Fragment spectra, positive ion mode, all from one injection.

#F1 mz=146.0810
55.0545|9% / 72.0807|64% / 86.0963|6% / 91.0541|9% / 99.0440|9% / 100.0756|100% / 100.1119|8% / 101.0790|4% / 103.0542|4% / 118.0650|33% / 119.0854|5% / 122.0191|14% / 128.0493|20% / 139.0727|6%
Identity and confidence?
Ion C6H12NO3+, likely [M+H]+ of C6H11NO3; structure open. Likely class: Carboxylic acids and derivatives. Retention time: 0.7 min.
Peak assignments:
100.0756 C5H10NO+
99.0440 C5H7O2+
72.0807 C4H10N+
55.0545 C4H7+
Ranked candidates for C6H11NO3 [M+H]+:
48% 2-formamido-3-methylbutanoic acid, CC(C)C(NC=O)C(=O)O
52% not listed

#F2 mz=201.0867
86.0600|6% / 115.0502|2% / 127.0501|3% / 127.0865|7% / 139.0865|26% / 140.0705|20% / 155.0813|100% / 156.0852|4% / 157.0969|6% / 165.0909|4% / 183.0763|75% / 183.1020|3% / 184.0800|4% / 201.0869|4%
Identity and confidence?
Ion C8H13N2O4+, likely [M+H]+ of C8H12N2O4; structure open. Retention time: 0.7 min.
Peak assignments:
201.0869 C8H13N2O4+ (precursor)
183.0763 C8H11N2O3+
157.0969 C7H13N2O2+
155.0813 C7H11N2O2+
140.0705 C7H10NO2+
139.0865 C7H11N2O+
127.0865 C6H11N2O+
86.0600 C4H8NO+

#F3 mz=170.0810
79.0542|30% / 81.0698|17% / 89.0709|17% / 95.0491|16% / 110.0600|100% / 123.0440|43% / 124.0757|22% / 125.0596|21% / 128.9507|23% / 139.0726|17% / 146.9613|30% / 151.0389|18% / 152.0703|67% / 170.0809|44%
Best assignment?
Ion formula C8H12NO3+; adduct and structure open. Retention time: 0.7 min.
Peak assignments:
170.0809 C8H12NO3+ (precursor)
152.0703 C8H10NO2+
125.0596 C7H9O2+
124.0757 C7H10NO+
123.0440 C7H7O2+
110.0600 C6H8NO+
95.0491 C6H7O+
81.0698 C6H9+
79.0542 C6H7+

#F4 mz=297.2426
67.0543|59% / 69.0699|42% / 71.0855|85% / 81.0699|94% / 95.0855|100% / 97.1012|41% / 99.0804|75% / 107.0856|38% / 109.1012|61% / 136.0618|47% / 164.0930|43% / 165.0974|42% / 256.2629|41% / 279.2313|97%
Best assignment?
Ion formula C18H33O3+; adduct and structure open. Retention time: 0.7 min.
Peak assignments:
279.2313 C18H31O2+
109.1012 C8H13+
107.0856 C8H11+
99.0804 C6H11O+
97.1012 C7H13+
95.0855 C7H11+
81.0699 C6H9+
71.0855 C5H11+
69.0699 C5H9+
67.0543 C5H7+

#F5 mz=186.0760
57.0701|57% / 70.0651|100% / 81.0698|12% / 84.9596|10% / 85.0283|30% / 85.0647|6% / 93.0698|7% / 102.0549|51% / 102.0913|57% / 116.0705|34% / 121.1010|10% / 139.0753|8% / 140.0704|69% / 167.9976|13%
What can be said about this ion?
Ion formula C8H12NO4+; adduct and structure open. Retention time: 0.8 min.
Peak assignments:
140.0704 C7H10NO2+
116.0705 C5H10NO2+
102.0913 C5H12NO+
102.0549 C4H8NO2+
93.0698 C7H9+
85.0647 C5H9O+
85.0283 C4H5O2+
81.0698 C6H9+
70.0651 C4H8N+
57.0701 C4H9+

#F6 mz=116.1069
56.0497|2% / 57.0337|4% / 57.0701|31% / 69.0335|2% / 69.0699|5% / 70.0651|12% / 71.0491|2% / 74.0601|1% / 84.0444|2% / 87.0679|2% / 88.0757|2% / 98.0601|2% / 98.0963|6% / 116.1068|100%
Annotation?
Ion formula C6H14NO+; adduct and structure open. Retention time: 0.8 min.
Peak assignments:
116.1068 C6H14NO+ (precursor)
98.0963 C6H12N+
88.0757 C4H10NO+
74.0601 C3H8NO+
71.0491 C4H7O+
70.0651 C4H8N+
69.0699 C5H9+
57.0701 C4H9+
57.0337 C3H5O+
56.0497 C3H6N+

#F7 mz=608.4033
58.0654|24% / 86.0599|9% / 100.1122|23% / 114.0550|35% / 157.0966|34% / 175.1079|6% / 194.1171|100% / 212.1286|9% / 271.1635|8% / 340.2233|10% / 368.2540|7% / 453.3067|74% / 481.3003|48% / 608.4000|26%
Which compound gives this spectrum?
Ion C31H54N5O7+, likely [M+H]+ of C31H53N5O7; structure open. Likely class: Peptidomimetics. Retention time: 0.9 min.
Peak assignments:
608.4000 C31H54N5O7+ (precursor)
481.3003 C24H41N4O6+
453.3067 C23H41N4O5+
368.2540 C19H34N3O4+
340.2233 C17H30N3O4+
212.1286 C11H18NO3+
194.1171 C11H16NO2+
175.1079 C7H15N2O3+
157.0966 C7H13N2O2+
114.0550 C5H8NO2+
100.1122 C6H14N+
86.0599 C4H8NO+
58.0654 C3H8N+
Ranked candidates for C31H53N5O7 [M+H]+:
7% CCC(C)C1NC(=O)C2CCCN2C(=O)C(C(C)CC)OC(=O)CCNC(=O)C(C)N(C)C(=O)C(C(C)CC)N(C)C1=O
6% CCC(C)C1N=C(O)C2CCCN2C(=O)C(CC(C)C)OC(=O)CCN=C(O)C(C)N(C)C(=O)C(C(C)CC)N(C)C1=O
87% not listed

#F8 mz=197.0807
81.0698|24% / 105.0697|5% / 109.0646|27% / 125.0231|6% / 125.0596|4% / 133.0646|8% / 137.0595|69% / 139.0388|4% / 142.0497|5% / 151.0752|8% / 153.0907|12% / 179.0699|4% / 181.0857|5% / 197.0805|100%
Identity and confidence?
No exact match. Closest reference: Terrein, CCCC1CC(=O)C(=O)C1=O ([M+H]+ 155.0703), shifted by +42.0106 (+C2H2O). Likely C10H12O4, observed as [M+H]+. The scaffold is a hypothesis. Retention time: 0.9 min.
Peak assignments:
197.0805 C10H13O4+ (precursor)
179.0699 C10H11O3+
151.0752 C9H11O2+
137.0595 C8H9O2+
133.0646 C9H9O+
109.0646 C7H9O+
81.0698 C6H9+

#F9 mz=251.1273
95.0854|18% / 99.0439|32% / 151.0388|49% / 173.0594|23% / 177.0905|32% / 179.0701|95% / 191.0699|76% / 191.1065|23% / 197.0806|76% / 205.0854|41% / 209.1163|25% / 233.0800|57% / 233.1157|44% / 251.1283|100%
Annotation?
Ion C14H19O4+, likely [M+H]+ of C14H18O4; structure open. Retention time: 0.9 min.
Peak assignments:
251.1283 C14H19O4+ (precursor)
209.1163 C12H17O3+
205.0854 C12H13O3+
197.0806 C10H13O4+
191.1065 C12H15O2+
191.0699 C11H11O3+
179.0701 C10H11O3+
177.0905 C11H13O2+
173.0594 C11H9O2+
151.0388 C8H7O3+
99.0439 C5H7O2+
95.0854 C7H11+

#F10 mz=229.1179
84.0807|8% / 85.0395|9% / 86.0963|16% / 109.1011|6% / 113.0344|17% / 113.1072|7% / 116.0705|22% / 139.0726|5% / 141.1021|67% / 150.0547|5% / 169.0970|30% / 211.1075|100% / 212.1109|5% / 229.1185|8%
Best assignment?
Ion C10H17N2O4+, likely [M+H]+ of C10H16N2O4; structure open. Likely class: Carboxylic acids and derivatives. Retention time: 1.0 min.
Peak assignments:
229.1185 C10H17N2O4+ (precursor)
211.1075 C10H15N2O3+
169.0970 C8H13N2O2+
150.0547 C8H8NO2+
141.1021 C7H13N2O+
116.0705 C5H10NO2+
113.1072 C6H13N2+
113.0344 C4H5N2O2+
109.1011 C8H13+
86.0963 C5H12N+
85.0395 C3H5N2O+
84.0807 C5H10N+
Ranked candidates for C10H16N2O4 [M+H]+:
23% CC(C)CC1NC(=O)C(CC(=O)O)NC1=O
77% not listed

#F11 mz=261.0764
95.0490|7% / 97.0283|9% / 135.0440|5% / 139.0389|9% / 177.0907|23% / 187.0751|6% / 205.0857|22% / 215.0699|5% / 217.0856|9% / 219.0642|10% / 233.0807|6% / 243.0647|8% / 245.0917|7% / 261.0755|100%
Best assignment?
Ion formula C14H13O5+; adduct and structure open. Retention time: 1.0 min.
Peak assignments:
261.0755 C14H13O5+ (precursor)
243.0647 C14H11O4+
233.0807 C13H13O4+
219.0642 C12H11O4+
217.0856 C13H13O3+
215.0699 C13H11O3+
205.0857 C12H13O3+
187.0751 C12H11O2+
177.0907 C11H13O2+
139.0389 C7H7O3+
135.0440 C8H7O2+
97.0283 C5H5O2+
95.0490 C6H7O+

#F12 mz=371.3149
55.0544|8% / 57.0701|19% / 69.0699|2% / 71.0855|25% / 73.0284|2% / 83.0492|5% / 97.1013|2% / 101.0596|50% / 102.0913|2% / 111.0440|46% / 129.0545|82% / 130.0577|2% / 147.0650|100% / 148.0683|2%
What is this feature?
Neutral formula C22H42O4 ([M+H]+); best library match Di(2-ethylhexyl) adipate, SMILES CCCCC(CC)COC(=O)CCCCC(=O)OCC(CC)CCCC. Belongs to Lipids and lipid-like molecules > Fatty Acyls. Retention time: 1.0 min.
Peak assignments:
147.0650 C6H11O4+
129.0545 C6H9O3+
111.0440 C6H7O2+
101.0596 C5H9O2+
71.0855 C5H11+
69.0699 C5H9+
57.0701 C4H9+ from *CCCC
55.0544 C4H7+

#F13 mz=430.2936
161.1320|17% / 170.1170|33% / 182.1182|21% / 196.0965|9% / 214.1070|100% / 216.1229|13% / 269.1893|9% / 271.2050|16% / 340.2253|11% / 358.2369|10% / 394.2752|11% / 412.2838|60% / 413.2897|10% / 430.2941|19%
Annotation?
[M+H]+ of C26H39NO4; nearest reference CCC(C)c1c(O)c(C(=O)C2C3C(C)CC(C)CC3C=CC2C2(C)OC2C)c(O)n1C, or a close isomer. Retention time: 1.0 min.
Peak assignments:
430.2941 C26H40NO4+ (precursor)
412.2838 C26H38NO3+
358.2369 C22H32NO3+
214.1070 C10H16NO4+
196.0965 C10H14NO3+
182.1182 C10H16NO2+
170.1170 C9H16NO2+
161.1320 C12H17+

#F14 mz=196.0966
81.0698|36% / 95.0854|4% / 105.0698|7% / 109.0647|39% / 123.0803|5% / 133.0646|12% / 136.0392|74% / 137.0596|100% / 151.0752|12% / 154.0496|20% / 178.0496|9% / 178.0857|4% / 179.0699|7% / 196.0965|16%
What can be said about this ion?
Ion formula C10H14NO3+; adduct and structure open. Retention time: 1.0 min.
Peak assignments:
196.0965 C10H14NO3+ (precursor)
179.0699 C10H11O3+
178.0857 C10H12NO2+
154.0496 C7H8NO3+
151.0752 C9H11O2+
137.0596 C8H9O2+
136.0392 C7H6NO2+
133.0646 C9H9O+
123.0803 C8H11O+
109.0647 C7H9O+
105.0698 C8H9+
95.0854 C7H11+
81.0698 C6H9+

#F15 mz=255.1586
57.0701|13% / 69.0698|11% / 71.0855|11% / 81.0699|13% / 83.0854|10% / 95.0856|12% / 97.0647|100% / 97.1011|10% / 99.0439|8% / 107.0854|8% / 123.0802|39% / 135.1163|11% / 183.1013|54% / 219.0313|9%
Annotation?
Ion formula probably C14H23O4+. Retention time: 1.1 min.
Peak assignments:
183.1013 C10H15O3+
135.1163 C10H15+
123.0802 C8H11O+
107.0854 C8H11+
99.0439 C5H7O2+
97.1011 C7H13+
97.0647 C6H9O+
95.0856 C7H11+
83.0854 C6H11+
81.0699 C6H9+
71.0855 C5H11+
69.0698 C5H9+
57.0701 C4H9+

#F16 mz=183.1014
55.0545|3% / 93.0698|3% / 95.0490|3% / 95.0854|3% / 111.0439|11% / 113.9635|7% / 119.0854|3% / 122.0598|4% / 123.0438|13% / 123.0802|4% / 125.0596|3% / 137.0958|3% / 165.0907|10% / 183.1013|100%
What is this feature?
Ion formula C10H15O3+; adduct and structure open. May be an in-source fragment. Retention time: 1.1 min.
Peak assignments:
183.1013 C10H15O3+ (precursor)
165.0907 C10H13O2+
137.0958 C9H13O+
125.0596 C7H9O2+
123.0802 C8H11O+
123.0438 C7H7O2+
119.0854 C9H11+
111.0439 C6H7O2+
95.0854 C7H11+
95.0490 C6H7O+
93.0698 C7H9+
55.0545 C4H7+

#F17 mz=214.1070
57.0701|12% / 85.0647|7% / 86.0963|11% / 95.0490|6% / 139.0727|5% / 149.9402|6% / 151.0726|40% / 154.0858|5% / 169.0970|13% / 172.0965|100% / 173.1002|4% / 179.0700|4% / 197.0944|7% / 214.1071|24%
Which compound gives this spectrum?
Ion formula C10H16NO4+; adduct and structure open. Retention time: 1.1 min.
Peak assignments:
214.1071 C10H16NO4+ (precursor)
172.0965 C8H14NO3+
154.0858 C8H12NO2+
95.0490 C6H7O+
86.0963 C5H12N+
85.0647 C5H9O+
57.0701 C4H9+

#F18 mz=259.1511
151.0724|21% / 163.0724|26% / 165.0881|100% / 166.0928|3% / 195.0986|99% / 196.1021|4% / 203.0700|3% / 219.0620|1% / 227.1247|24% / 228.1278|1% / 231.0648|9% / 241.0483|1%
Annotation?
Ion C9H19N6O3+, likely [M+H]+ of C9H18N6O3; structure open. Likely class: Triazines. Retention time: 1.1 min.
Peak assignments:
227.1247 C8H15N6O2+
195.0986 C7H11N6O+
165.0881 C6H9N6+
163.0724 C6H7N6+
Ranked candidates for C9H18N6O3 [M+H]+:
45% COCNc1nc(NCOC)nc(NCOC)n1
24% COCNc1nc(N)nc(N(COC)COC)n1
31% not listed

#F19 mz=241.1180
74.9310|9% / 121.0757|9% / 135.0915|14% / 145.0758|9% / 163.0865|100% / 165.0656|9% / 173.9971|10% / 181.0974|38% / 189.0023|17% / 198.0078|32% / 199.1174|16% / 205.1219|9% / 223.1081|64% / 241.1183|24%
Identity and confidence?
Ion C11H17N2O4+, likely [M+H]+ of C11H16N2O4; structure open. Retention time: 1.2 min.
Peak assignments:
241.1183 C11H17N2O4+ (precursor)
223.1081 C11H15N2O3+
181.0974 C9H13N2O2+
165.0656 C8H9N2O2+
163.0865 C9H11N2O+
145.0758 C9H9N2+
135.0915 C8H11N2+
121.0757 C7H9N2+

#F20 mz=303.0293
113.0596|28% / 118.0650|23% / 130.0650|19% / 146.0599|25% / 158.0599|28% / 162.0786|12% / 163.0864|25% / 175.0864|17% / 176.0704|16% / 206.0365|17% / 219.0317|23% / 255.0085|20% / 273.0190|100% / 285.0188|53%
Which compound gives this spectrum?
Ion C12H13Cl2N2O3+, likely [M+H]+ of C12H12Cl2N2O3; structure open. Retention time: 1.2 min.
Peak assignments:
285.0188 C12H11Cl2N2O2+
273.0190 C11H11Cl2N2O2+
255.0085 C11H9Cl2N2O+
219.0317 C11H8ClN2O+
206.0365 C11H9ClNO+
176.0704 C10H10NO2+
175.0864 C10H11N2O+
163.0864 C9H11N2O+
162.0786 C9H10N2O+•
158.0599 C10H8NO+
146.0599 C9H8NO+
130.0650 C9H8N+
118.0650 C8H8N+
113.0596 C6H9O2+

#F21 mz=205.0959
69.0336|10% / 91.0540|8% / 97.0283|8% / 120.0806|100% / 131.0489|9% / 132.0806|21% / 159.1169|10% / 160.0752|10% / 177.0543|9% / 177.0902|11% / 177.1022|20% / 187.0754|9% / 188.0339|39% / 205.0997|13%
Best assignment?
Ion formula C11H13N2O2+; adduct and structure open. Retention time: 1.2 min.
Peak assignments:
177.1022 C10H13N2O+
160.0752 C10H10NO+
132.0806 C9H10N+
131.0489 C9H7O+
120.0806 C8H10N+
97.0283 C5H5O2+
91.0540 C7H7+
69.0336 C4H5O+
Ranked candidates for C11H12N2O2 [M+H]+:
15% O=C1CNC(=O)C(Cc2ccccc2)N1
85% not listed

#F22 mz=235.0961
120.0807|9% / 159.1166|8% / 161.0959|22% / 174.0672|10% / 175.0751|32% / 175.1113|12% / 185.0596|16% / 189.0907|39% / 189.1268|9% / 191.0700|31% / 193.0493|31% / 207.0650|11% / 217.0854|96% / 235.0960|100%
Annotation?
Ion formula C13H15O4+; adduct and structure open. Retention time: 1.2 min.
Peak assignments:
235.0960 C13H15O4+ (precursor)
217.0854 C13H13O3+
207.0650 C11H11O4+
193.0493 C10H9O4+
191.0700 C11H11O3+
189.0907 C12H13O2+
185.0596 C12H9O2+
175.0751 C11H11O2+
174.0672 C11H10O2+•
161.0959 C11H13O+

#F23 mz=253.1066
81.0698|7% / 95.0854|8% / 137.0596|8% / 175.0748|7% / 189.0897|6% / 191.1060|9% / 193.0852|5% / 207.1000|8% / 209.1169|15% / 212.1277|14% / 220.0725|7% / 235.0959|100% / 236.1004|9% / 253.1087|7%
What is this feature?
Ion C13H17O5+, likely [M+H]+ of C13H16O5; structure open. Retention time: 1.3 min.
Peak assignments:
253.1087 C13H17O5+ (precursor)
235.0959 C13H15O4+
209.1169 C12H17O3+
193.0852 C11H13O3+
191.1060 C12H15O2+
175.0748 C11H11O2+
137.0596 C8H9O2+
95.0854 C7H11+
81.0698 C6H9+

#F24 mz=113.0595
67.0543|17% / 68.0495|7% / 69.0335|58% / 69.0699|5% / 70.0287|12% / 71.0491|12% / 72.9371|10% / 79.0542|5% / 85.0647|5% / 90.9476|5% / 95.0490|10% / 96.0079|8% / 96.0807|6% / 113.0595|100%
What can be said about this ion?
Ion formula C6H9O2+; adduct and structure open. Retention time: 1.3 min.
Peak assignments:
113.0595 C6H9O2+ (precursor)
95.0490 C6H7O+
85.0647 C5H9O+
71.0491 C4H7O+
69.0699 C5H9+
69.0335 C4H5O+
67.0543 C5H7+
Ranked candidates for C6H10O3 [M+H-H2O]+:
14% (Hydroxyethyl)methacrylate, C=C(C)C(=O)OCCO
86% not listed

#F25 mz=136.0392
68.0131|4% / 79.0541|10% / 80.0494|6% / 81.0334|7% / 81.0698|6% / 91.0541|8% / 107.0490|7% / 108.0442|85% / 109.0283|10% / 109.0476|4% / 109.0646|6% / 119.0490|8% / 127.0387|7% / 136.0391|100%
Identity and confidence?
Ion formula C7H6NO2+; adduct and structure open. Retention time: 1.3 min.
Peak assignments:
136.0391 C7H6NO2+ (precursor)
109.0283 C6H5O2+
108.0442 C6H6NO+
81.0334 C5H5O+
80.0494 C5H6N+
68.0131 C3H2NO+

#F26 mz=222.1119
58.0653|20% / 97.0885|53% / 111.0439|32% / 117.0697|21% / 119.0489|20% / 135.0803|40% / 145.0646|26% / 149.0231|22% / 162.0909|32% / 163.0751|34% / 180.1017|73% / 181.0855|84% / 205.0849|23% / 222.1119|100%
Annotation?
Ion formula C12H16NO3+; adduct and structure open. Retention time: 1.4 min.
Peak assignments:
222.1119 C12H16NO3+ (precursor)
205.0849 C12H13O3+
181.0855 C10H13O3+
180.1017 C10H14NO2+
163.0751 C10H11O2+
162.0909 C10H12NO+
149.0231 C8H5O3+
145.0646 C10H9O+
135.0803 C9H11O+
119.0489 C8H7O+
117.0697 C9H9+
111.0439 C6H7O2+
58.0653 C3H8N+

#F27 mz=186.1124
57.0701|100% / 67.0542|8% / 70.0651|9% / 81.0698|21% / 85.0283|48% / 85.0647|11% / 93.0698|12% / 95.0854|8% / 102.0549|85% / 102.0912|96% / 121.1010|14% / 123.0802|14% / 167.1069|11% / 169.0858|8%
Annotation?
Ion formula C9H16NO3+; adduct and structure open. Retention time: 1.4 min.
Peak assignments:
169.0858 C9H13O3+
123.0802 C8H11O+
102.0912 C5H12NO+
102.0549 C4H8NO2+
95.0854 C7H11+
93.0698 C7H9+
85.0647 C5H9O+
85.0283 C4H5O2+
81.0698 C6H9+
70.0651 C4H8N+
67.0542 C5H7+
57.0701 C4H9+

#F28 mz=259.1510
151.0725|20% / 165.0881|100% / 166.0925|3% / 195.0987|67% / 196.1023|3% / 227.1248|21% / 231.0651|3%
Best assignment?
Ion C9H19N6O3+, likely [M+H]+ of C9H18N6O3; structure open. Likely class: Triazines. Retention time: 1.5 min.
Peak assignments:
227.1248 C8H15N6O2+
195.0987 C7H11N6O+
165.0881 C6H9N6+
Ranked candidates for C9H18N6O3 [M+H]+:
45% COCNc1nc(NCOC)nc(NCOC)n1
24% COCNc1nc(N)nc(N(COC)COC)n1
31% not listed

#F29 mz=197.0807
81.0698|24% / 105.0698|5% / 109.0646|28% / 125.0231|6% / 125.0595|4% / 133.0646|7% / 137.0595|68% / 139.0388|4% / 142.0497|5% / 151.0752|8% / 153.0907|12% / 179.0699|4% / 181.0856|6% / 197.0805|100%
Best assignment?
Level 3: related to the [M+H]+ ion of Terrein, CCCC1CC(=O)C(=O)C1=O, with +C2H2O (+42.0106 Da). So [M+H]+ of C10H12O4. The formula is firmer than the structure. Retention time: 1.6 min.
Peak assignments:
197.0805 C10H13O4+ (precursor)
179.0699 C10H11O3+
151.0752 C9H11O2+
137.0595 C8H9O2+
133.0646 C9H9O+
109.0646 C7H9O+
81.0698 C6H9+

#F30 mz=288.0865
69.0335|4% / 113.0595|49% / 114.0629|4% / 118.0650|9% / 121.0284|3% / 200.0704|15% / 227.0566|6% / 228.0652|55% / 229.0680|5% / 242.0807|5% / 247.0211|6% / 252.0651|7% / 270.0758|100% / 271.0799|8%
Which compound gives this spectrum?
Ion C15H14NO5+, likely [M+H]+ of C15H13NO5; structure open. Retention time: 1.6 min.
Peak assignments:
270.0758 C15H12NO4+
252.0651 C15H10NO3+
242.0807 C14H12NO3+
228.0652 C13H10NO3+
200.0704 C12H10NO2+
118.0650 C8H8N+
113.0595 C6H9O2+

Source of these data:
Source: Alternaria
MS platform: Q Exactive
Study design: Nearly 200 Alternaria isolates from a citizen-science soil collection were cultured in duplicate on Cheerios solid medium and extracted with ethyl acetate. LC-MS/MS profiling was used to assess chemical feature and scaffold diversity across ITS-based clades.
Time: 3 weeks
Method: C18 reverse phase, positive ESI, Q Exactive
Material: fungal culture extract
Extract: ethyl acetate
Study: Chemical and Genetic Fungal Diversity
Accession: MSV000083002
